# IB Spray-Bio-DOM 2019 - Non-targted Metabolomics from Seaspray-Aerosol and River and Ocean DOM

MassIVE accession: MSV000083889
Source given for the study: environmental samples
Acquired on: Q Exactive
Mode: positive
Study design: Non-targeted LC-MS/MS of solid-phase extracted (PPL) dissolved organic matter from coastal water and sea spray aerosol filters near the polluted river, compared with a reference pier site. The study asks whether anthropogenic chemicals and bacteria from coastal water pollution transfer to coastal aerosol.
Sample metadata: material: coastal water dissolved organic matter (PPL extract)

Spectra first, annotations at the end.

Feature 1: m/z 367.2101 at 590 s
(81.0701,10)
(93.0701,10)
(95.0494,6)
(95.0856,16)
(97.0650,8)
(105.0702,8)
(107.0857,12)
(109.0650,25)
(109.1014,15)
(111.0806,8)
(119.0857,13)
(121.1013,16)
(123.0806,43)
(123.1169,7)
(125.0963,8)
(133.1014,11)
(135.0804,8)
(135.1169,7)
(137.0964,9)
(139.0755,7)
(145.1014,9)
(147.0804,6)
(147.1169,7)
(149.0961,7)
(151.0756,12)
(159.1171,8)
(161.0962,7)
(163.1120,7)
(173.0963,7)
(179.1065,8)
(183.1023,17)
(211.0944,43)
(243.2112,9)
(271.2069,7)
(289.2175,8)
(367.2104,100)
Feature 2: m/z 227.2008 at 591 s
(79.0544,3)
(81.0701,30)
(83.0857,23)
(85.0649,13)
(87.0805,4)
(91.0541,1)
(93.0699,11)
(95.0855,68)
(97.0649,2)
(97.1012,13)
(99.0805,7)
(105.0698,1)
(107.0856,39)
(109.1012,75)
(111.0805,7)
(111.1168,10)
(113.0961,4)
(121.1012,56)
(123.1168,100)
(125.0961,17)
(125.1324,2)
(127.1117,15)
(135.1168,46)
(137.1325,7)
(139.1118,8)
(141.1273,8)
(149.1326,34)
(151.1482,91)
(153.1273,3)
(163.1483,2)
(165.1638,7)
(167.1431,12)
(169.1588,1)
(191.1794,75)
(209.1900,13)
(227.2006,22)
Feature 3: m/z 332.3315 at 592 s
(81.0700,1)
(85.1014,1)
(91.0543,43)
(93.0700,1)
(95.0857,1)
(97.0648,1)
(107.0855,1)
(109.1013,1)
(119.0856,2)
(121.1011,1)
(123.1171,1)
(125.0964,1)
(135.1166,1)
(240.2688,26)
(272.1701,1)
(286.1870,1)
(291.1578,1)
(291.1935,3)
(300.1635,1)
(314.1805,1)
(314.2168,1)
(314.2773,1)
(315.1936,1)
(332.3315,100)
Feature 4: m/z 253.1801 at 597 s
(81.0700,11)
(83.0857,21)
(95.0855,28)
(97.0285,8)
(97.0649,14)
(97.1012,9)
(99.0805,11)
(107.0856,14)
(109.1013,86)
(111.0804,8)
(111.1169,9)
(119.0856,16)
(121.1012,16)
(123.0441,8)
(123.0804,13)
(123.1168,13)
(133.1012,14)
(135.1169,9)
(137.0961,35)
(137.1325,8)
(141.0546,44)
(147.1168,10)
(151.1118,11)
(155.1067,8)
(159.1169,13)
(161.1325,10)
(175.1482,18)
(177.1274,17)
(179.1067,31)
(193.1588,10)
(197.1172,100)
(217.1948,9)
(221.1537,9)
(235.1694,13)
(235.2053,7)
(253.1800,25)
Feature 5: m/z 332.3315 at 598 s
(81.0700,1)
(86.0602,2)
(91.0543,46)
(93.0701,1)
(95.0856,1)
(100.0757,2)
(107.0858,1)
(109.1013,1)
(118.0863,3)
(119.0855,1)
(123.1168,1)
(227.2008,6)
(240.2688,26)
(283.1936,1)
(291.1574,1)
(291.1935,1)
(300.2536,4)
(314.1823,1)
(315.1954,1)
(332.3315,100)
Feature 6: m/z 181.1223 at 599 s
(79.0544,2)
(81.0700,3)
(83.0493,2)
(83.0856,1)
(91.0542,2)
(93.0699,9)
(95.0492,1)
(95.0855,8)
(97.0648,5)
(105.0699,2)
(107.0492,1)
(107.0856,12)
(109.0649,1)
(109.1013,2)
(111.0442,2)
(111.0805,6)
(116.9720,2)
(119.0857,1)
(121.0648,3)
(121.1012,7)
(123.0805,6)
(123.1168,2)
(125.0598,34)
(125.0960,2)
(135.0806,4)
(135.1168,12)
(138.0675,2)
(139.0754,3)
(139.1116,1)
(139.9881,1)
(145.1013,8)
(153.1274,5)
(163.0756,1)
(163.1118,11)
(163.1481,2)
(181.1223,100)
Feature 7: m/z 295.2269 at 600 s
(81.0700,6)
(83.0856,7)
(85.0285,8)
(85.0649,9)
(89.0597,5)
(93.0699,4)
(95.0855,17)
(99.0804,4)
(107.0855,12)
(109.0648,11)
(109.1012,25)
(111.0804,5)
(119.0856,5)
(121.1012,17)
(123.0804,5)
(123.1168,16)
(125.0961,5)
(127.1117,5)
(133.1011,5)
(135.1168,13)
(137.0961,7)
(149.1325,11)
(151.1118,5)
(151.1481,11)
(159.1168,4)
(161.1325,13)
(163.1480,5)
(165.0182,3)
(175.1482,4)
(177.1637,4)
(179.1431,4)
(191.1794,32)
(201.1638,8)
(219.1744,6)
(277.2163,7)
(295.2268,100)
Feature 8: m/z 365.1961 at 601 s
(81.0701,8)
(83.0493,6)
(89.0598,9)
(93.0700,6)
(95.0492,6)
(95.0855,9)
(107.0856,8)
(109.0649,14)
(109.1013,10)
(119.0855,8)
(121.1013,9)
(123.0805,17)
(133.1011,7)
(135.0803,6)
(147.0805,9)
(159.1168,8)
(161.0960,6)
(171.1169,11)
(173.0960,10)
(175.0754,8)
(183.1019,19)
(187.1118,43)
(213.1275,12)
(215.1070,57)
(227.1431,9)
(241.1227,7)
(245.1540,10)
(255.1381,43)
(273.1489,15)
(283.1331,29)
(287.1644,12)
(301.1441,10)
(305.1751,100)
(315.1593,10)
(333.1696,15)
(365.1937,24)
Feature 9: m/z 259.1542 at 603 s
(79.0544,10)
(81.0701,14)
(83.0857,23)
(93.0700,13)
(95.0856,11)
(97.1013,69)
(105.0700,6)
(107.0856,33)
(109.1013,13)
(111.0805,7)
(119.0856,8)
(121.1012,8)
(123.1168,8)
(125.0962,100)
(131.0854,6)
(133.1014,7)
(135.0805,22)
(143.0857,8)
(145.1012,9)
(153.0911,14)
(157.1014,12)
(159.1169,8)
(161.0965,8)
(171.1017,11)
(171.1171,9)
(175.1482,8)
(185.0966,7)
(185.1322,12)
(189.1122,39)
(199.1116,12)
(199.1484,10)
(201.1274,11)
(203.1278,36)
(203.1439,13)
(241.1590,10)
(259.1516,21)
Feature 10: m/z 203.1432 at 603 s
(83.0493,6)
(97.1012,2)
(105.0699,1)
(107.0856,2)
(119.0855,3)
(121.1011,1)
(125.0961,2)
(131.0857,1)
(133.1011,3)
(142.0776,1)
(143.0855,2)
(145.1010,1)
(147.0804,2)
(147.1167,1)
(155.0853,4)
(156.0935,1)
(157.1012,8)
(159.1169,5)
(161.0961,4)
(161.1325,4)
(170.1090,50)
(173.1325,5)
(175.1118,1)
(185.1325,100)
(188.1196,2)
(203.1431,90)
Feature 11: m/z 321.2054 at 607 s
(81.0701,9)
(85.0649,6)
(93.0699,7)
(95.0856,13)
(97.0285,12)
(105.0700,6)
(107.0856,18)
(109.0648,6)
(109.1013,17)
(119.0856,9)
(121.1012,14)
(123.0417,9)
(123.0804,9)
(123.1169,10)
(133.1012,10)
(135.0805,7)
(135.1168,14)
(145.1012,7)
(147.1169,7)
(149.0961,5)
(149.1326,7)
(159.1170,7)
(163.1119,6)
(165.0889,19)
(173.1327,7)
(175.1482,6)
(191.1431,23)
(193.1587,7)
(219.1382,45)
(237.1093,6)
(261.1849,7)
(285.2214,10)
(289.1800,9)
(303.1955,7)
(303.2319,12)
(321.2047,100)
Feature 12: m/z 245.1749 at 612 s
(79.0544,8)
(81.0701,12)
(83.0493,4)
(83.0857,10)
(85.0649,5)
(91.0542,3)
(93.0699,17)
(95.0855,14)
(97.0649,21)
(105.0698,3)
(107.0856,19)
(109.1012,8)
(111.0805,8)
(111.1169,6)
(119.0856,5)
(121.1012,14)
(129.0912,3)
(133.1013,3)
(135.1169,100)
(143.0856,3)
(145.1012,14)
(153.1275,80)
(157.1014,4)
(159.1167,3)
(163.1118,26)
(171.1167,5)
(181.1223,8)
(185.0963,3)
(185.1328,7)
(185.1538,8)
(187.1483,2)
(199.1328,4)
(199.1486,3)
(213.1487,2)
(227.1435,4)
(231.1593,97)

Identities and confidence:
1 (367.2101): Ion formula C20H31O6+; adduct and structure open. This ion alone may not settle the call. Confidence 0.91.
Peaks:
367.2104 = precursor
243.2112 = C18H27+
183.1023 = C10H15O3+
179.1065 = C11H15O2+
173.0963 = C12H13O+
163.1120 = C11H15O+
161.0962 = C11H13O+
159.1171 = C12H15+
151.0756 = C9H11O2+
149.0961 = C10H13O+
147.1169 = C11H15+
147.0804 = C10H11O+
145.1014 = C11H13+
139.0755 = C8H11O2+
137.0964 = C9H13O+
135.1169 = C10H15+
135.0804 = C9H11O+
133.1014 = C10H13+
125.0963 = C8H13O+
123.1169 = C9H15+
123.0806 = C8H11O+
121.1013 = C9H13+
119.0857 = C9H11+
111.0806 = C7H11O+
109.1014 = C8H13+
109.0650 = C7H9O+
107.0857 = C8H11+
105.0702 = C8H9+
97.0650 = C6H9O+
95.0856 = C7H11+
95.0494 = C6H7O+
93.0701 = C7H9+
81.0701 = C6H9+
2 (227.2008): Ion formula C14H27O2+; adduct and structure open. Confidence 1.00.
Peaks:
227.2006 = precursor
209.1900 = C14H25O+ (loss of H2O)
191.1794 = C14H23+ (loss of 2 H2O)
167.1431 = C11H19O+ (loss of C3H8O)
165.1638 = C12H21+ (loss of C2H6O2)
151.1482 = C11H19+ (loss of C3H8O2)
149.1326 = C11H17+ (loss of C3H10O2)
141.1273 = C9H17O+ (loss of C5H10O)
139.1118 = C9H15O+ (loss of C5H12O)
137.1325 = C10H17+ (loss of C4H10O2)
127.1117 = C8H15O+
125.0961 = C8H13O+
123.1168 = C9H15+
121.1012 = C9H13+
111.1168 = C8H15+
111.0805 = C7H11O+
109.1012 = C8H13+
107.0856 = C8H11+
99.0805 = C6H11O+
97.1012 = C7H13+
95.0855 = C7H11+
93.0699 = C7H9+
87.0805 = C5H11O+
85.0649 = C5H9O+
83.0857 = C6H11+
81.0701 = C6H9+
3 (332.3315): [M]+ of C23H42N: Benzyl-dimethyl-tetradecylammonium, CCCCCCCCCCCCCC[N+](C)(C)Cc1ccccc1, or an isomer much like it.
Peaks:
332.3315 = precursor
240.2688 = C16H34N+ (loss of C7H8)
119.0856 = C9H11+
91.0543 = C7H7+
Chance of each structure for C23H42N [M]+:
0.96 Benzyl-dimethyl-tetradecylammonium, CCCCCCCCCCCCCC[N+](C)(C)Cc1ccccc1
0.04 other
4 (253.1801): Likely formula C15H24O3 ([M+H]+, ion C15H25O3+).
Peaks:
253.1800 = precursor
235.1694 = C15H23O2+ (loss of H2O)
221.1537 = C14H21O2+ (loss of CH4O)
197.1172 = C11H17O3+ (loss of C4H8)
193.1588 = C13H21O+ (loss of C2H4O2)
179.1067 = C11H15O2+ (loss of C4H10O)
177.1274 = C12H17O+ (loss of C3H8O2)
175.1482 = C13H19+ (loss of C2H6O3)
161.1325 = C12H17+ (loss of C3H8O3)
159.1169 = C12H15+ (loss of C3H10O3)
155.1067 = C9H15O2+ (loss of C6H10O)
151.1118 = C10H15O+
147.1168 = C11H15+
141.0546 = C7H9O3+
137.1325 = C10H17+
137.0961 = C9H13O+
135.1169 = C10H15+
133.1012 = C10H13+
123.1168 = C9H15+
123.0804 = C8H11O+
123.0441 = C7H7O2+
121.1012 = C9H13+
119.0856 = C9H11+
111.1169 = C8H15+
111.0804 = C7H11O+
109.1013 = C8H13+
107.0856 = C8H11+
99.0805 = C6H11O+
97.1012 = C7H13+
97.0649 = C6H9O+
97.0285 = C5H5O2+
95.0855 = C7H11+
83.0857 = C6H11+
81.0700 = C6H9+
5 (332.3315): [M]+ of C23H42N: Benzyl-dimethyl-tetradecylammonium, CCCCCCCCCCCCCC[N+](C)(C)Cc1ccccc1, or an isomer much like it. Confidence 0.95.
Peaks:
332.3315 = precursor
240.2688 = C16H34N+ (loss of C7H8)
91.0543 = C7H7+
Chance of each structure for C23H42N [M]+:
0.95 Benzyl-dimethyl-tetradecylammonium, CCCCCCCCCCCCCC[N+](C)(C)Cc1ccccc1
0.05 other
6 (181.1223): Likely formula C11H16O2 ([M+H]+, ion C11H17O2+).
Peaks:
181.1223 = precursor
163.1118 = C11H15O+ (loss of H2O)
153.1274 = C10H17O+ (loss of CO)
145.1013 = C11H13+ (loss of 2 H2O)
139.0754 = C8H11O2+ (loss of C3H6)
135.1168 = C10H15+ (loss of CH2O2)
135.0806 = C9H11O+ (loss of C2H6O)
125.0960 = C8H13O+ (loss of C3H4O)
125.0598 = C7H9O2+ (loss of C4H8)
123.1168 = C9H15+ (loss of C2H2O2)
123.0805 = C8H11O+ (loss of C3H6O)
121.1012 = C9H13+ (loss of C2H4O2)
121.0648 = C8H9O+ (loss of C3H8O)
111.0805 = C7H11O+ (loss of C4H6O)
111.0442 = C6H7O2+ (loss of C5H10)
109.1013 = C8H13+ (loss of C3H4O2)
107.0856 = C8H11+ (loss of C3H6O2)
105.0699 = C8H9+ (loss of C3H8O2)
97.0648 = C6H9O+ (loss of C5H8O)
95.0855 = C7H11+ (loss of C4H6O2)
93.0699 = C7H9+ (loss of C4H8O2)
91.0542 = C7H7+ (loss of C4H10O2)
83.0856 = C6H11+ (loss of C5H6O2)
83.0493 = C5H7O+ (loss of C6H10O)
81.0700 = C6H9+
79.0544 = C6H7+
7 (295.2269): Ion formula C18H31O3+; adduct and structure open.
Peaks:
295.2268 = precursor
277.2163 = C18H29O2+ (loss of H2O)
219.1744 = C15H23O+ (loss of C3H8O2)
201.1638 = C15H21+ (loss of C3H10O3)
191.1794 = C14H23+
179.1431 = C12H19O+
177.1637 = C13H21+
175.1482 = C13H19+
163.1480 = C12H19+
161.1325 = C12H17+
159.1168 = C12H15+
151.1481 = C11H19+
151.1118 = C10H15O+
149.1325 = C11H17+
137.0961 = C9H13O+
135.1168 = C10H15+
133.1011 = C10H13+
127.1117 = C8H15O+
125.0961 = C8H13O+
123.1168 = C9H15+
123.0804 = C8H11O+
121.1012 = C9H13+
119.0856 = C9H11+
111.0804 = C7H11O+
109.1012 = C8H13+
109.0648 = C7H9O+
107.0855 = C8H11+
99.0804 = C6H11O+
95.0855 = C7H11+
93.0699 = C7H9+
85.0649 = C5H9O+
85.0285 = C4H5O2+
83.0856 = C6H11+
81.0700 = C6H9+
8 (365.1961): Ion formula C20H29O6+; adduct and structure open. Confidence 1.00.
Peaks:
365.1937 = precursor
333.1696 = C19H25O5+ (loss of CH4O)
315.1593 = C19H23O4+ (loss of CH6O2)
305.1751 = C18H25O4+ (loss of C2H4O2)
301.1441 = C18H21O4+ (loss of C2H8O2)
287.1644 = C18H23O3+ (loss of C2H6O3)
283.1331 = C18H19O3+ (loss of C2H10O3)
273.1489 = C17H21O3+ (loss of C3H8O3)
255.1381 = C17H19O2+
245.1540 = C16H21O2+
227.1431 = C16H19O+
215.1070 = C14H15O2+
213.1275 = C15H17O+
187.1118 = C13H15O+
183.1019 = C10H15O3+
175.0754 = C11H11O2+
173.0960 = C12H13O+
171.1169 = C13H15+
161.0960 = C11H13O+
159.1168 = C12H15+
147.0805 = C10H11O+
135.0803 = C9H11O+
133.1011 = C10H13+
123.0805 = C8H11O+
121.1013 = C9H13+
119.0855 = C9H11+
109.1013 = C8H13+
109.0649 = C7H9O+
107.0856 = C8H11+
95.0855 = C7H11+
95.0492 = C6H7O+
93.0700 = C7H9+
89.0598 = C4H9O2+
83.0493 = C5H7O+
81.0701 = C6H9+
9 (259.1542): Ion formula C13H23O5+; adduct and structure open. Confidence 1.00.
Peaks:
259.1516 = precursor
203.1278 = C10H19O4+ (loss of C3H4O)
189.1122 = C9H17O4+ (loss of C4H6O)
171.1017 = C9H15O3+ (loss of C4H8O2)
161.0965 = C11H13O+ (loss of C2H10O4)
159.1169 = C12H15+
157.1014 = C12H13+
153.0911 = C9H13O2+
145.1012 = C11H13+
143.0857 = C11H11+
135.0805 = C9H11O+
133.1014 = C10H13+
131.0854 = C10H11+
125.0962 = C8H13O+
123.1168 = C9H15+
121.1012 = C9H13+
119.0856 = C9H11+
111.0805 = C7H11O+
109.1013 = C8H13+
107.0856 = C8H11+
105.0700 = C8H9+
97.1013 = C7H13+
95.0856 = C7H11+
93.0700 = C7H9+
83.0857 = C6H11+
81.0701 = C6H9+
79.0544 = C6H7+
10 (203.1432): Ion formula C14H19O+; adduct and structure open.
Peaks:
203.1431 = precursor
185.1325 = C14H17+ (loss of H2O)
173.1325 = C13H17+ (loss of CH2O)
170.1090 = C13H14+•
159.1169 = C12H15+ (loss of C2H4O)
157.1012 = C12H13+ (loss of C2H6O)
83.0493 = C5H7O+
11 (321.2054): Ion formula C19H29O4+; adduct and structure open. Confidence 1.00.
Peaks:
321.2047 = precursor
303.1955 = C19H27O3+ (loss of H2O)
289.1800 = C18H25O3+ (loss of CH4O)
261.1849 = C17H25O2+ (loss of C2H4O2)
219.1382 = C14H19O2+
193.1587 = C13H21O+
191.1431 = C13H19O+
175.1482 = C13H19+
173.1327 = C13H17+
163.1119 = C11H15O+
159.1170 = C12H15+
149.1326 = C11H17+
149.0961 = C10H13O+
147.1169 = C11H15+
145.1012 = C11H13+
135.1168 = C10H15+
135.0805 = C9H11O+
133.1012 = C10H13+
123.1169 = C9H15+
123.0804 = C8H11O+
121.1012 = C9H13+
119.0856 = C9H11+
109.1013 = C8H13+
109.0648 = C7H9O+
107.0856 = C8H11+
105.0700 = C8H9+
97.0285 = C5H5O2+
95.0856 = C7H11+
93.0699 = C7H9+
85.0649 = C5H9O+
81.0701 = C6H9+
12 (245.1749): Likely formula C13H24O4 ([M+H]+, ion C13H25O4+). Likely class: Fatty Acyls. Confidence 0.99.
Peaks:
231.1593 = C12H23O4+ (loss of CH2)
185.1538 = C11H21O2+ (loss of C2H4O2)
181.1223 = C11H17O2+ (loss of C2H8O2)
163.1118 = C11H15O+ (loss of C2H10O3)
153.1275 = C10H17O+ (loss of C3H8O3)
145.1012 = C11H13+
135.1169 = C10H15+
121.1012 = C9H13+
119.0856 = C9H11+
111.1169 = C8H15+
111.0805 = C7H11O+
109.1012 = C8H13+
107.0856 = C8H11+
97.0649 = C6H9O+
95.0855 = C7H11+
93.0699 = C7H9+
85.0649 = C5H9O+
83.0857 = C6H11+
81.0701 = C6H9+
79.0544 = C6H7+
Chance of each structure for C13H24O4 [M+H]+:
0.14 Dimethyl undecanedioate, COC(=O)CCCCCCCCCC(=O)OC
0.04 12-methoxy-12-oxododecanoic acid, COC(=O)CCCCCCCCCCC(=O)O
0.82 other
